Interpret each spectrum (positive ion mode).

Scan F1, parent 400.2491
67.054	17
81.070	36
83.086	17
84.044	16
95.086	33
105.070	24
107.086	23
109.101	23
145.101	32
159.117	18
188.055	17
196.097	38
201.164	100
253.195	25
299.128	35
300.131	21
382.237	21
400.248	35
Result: Ion C24H34NO4+, likely [M+H]+ of C24H33NO4; structure open. Observed at 6.3 min.
Annotated peaks: 400.248 C24H34NO4+ (precursor); 382.237 C24H32NO3+ loss of H2O; 299.128 C18H19O4+; 253.195 C19H25+; 201.164 C15H21+; 196.097 C10H14NO3+; 159.117 C12H15+; 145.101 C11H13+; 109.101 C8H13+; 107.086 C8H11+; 105.070 C8H9+; 95.086 C7H11+; 84.044 C4H6NO+; 83.086 C6H11+; 81.070 C6H9+; 67.054 C5H7+
Candidates for C24H33NO4 [M+H]+, with the chance of each: Altersetin, CC=CC=CC1C=CC2CC(C)CCC2C1(C)C(O)=C1C(=O)NC(C(C)O)C1=O, p=23%; CC=CC=CC1C=CC2CC(C)CCC2C1(C)C(O)=C1C(=O)C(CO)N(C)C1=O, p=12%; not listed, p=65%

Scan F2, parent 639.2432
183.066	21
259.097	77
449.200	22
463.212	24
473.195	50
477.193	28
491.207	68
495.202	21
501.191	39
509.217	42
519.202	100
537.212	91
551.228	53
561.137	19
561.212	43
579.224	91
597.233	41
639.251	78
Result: [M+H]+ of C34H38O12; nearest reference CC(=O)OC1(C)C(=O)C2=COC3(C=C2C(=C2C(=O)C(C)(OC(C)=O)C(=O)C4=COC5(CCCC(C)O5)CC42)C1=O)CCCC(C)O3, or a close isomer. Observed at 6.3 min.
Annotated peaks: 639.251 C34H39O12+ (precursor); 597.233 C32H37O11+ loss of C2H2O; 579.224 C32H35O10+ loss of C2H4O2; 561.212 C32H33O9+ loss of C2H6O3; 551.228 C31H35O9+ loss of C3H4O3; 537.212 C30H33O9+; 519.202 C30H31O8+; 509.217 C29H33O8+; 501.191 C30H29O7+; 495.202 C28H31O8+; 491.207 C29H31O7+; 473.195 C29H29O6+; 463.212 C28H31O6+; 259.097 C15H15O4+

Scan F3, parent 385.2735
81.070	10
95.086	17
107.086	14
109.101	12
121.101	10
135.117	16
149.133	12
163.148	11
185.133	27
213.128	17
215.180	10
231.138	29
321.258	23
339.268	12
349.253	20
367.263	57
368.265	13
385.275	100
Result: Composition C25H37O3+; not identified further. Observed at 6.2 min.
Annotated peaks: 385.275 C25H37O3+ (precursor); 367.263 C25H35O2+ loss of H2O; 349.253 C25H33O+ loss of 2 H2O; 339.268 C24H35O+ loss of CH2O2; 321.258 C24H33+ loss of CH2O2 + H2O; 231.138 C15H19O2+; 215.180 C16H23+; 213.128 C15H17O+; 185.133 C14H17+; 163.148 C12H19+; 149.133 C11H17+; 135.117 C10H15+; 121.101 C9H13+; 109.101 C8H13+; 107.086 C8H11+; 95.086 C7H11+; 81.070 C6H9+

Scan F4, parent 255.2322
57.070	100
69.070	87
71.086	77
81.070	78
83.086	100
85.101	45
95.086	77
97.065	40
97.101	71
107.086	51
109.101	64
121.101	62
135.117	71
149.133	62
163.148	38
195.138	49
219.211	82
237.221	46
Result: Composition C16H31O2+; not identified further. Observed at 6.3 min.
Annotated peaks: 237.221 C16H29O+ loss of H2O; 219.211 C16H27+ loss of 2 H2O; 135.117 C10H15+; 121.101 C9H13+; 109.101 C8H13+; 107.086 C8H11+; 97.101 C7H13+; 97.065 C6H9O+; 95.086 C7H11+; 85.101 C6H13+; 83.086 C6H11+; 81.070 C6H9+; 71.086 C5H11+; 69.070 C5H9+; 57.070 C4H9+

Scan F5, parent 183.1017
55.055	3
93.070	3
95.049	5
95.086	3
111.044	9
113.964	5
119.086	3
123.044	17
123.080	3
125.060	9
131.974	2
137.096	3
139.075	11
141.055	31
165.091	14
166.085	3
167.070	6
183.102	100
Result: Composition C10H15O3+; not identified further. Possibly formed in the source. Observed at 6.4 min.
Annotated peaks: 183.102 C10H15O3+ (precursor); 167.070 C9H11O3+ loss of CH4; 165.091 C10H13O2+ loss of H2O; 141.055 C7H9O3+ loss of C3H6; 139.075 C8H11O2+ loss of C2H4O; 137.096 C9H13O+ loss of CH2O2; 125.060 C7H9O2+ loss of C3H6O; 123.080 C8H11O+ loss of C2H4O2; 123.044 C7H7O2+ loss of C3H8O; 119.086 C9H11+ loss of CH2O2 + H2O; 111.044 C6H7O2+ loss of C4H8O; 95.086 C7H11+ loss of C3H4O3; 95.049 C6H7O+ loss of C4H8O2; 93.070 C7H9+ loss of C3H6O3; 55.055 C4H7+

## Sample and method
Instrument: Q Exactive
Study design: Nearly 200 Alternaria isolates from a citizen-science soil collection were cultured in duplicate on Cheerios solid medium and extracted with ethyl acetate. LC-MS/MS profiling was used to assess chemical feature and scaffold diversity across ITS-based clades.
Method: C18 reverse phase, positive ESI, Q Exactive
Run type: pooled QC
Title: Chemical and Genetic Fungal Diversity
Repository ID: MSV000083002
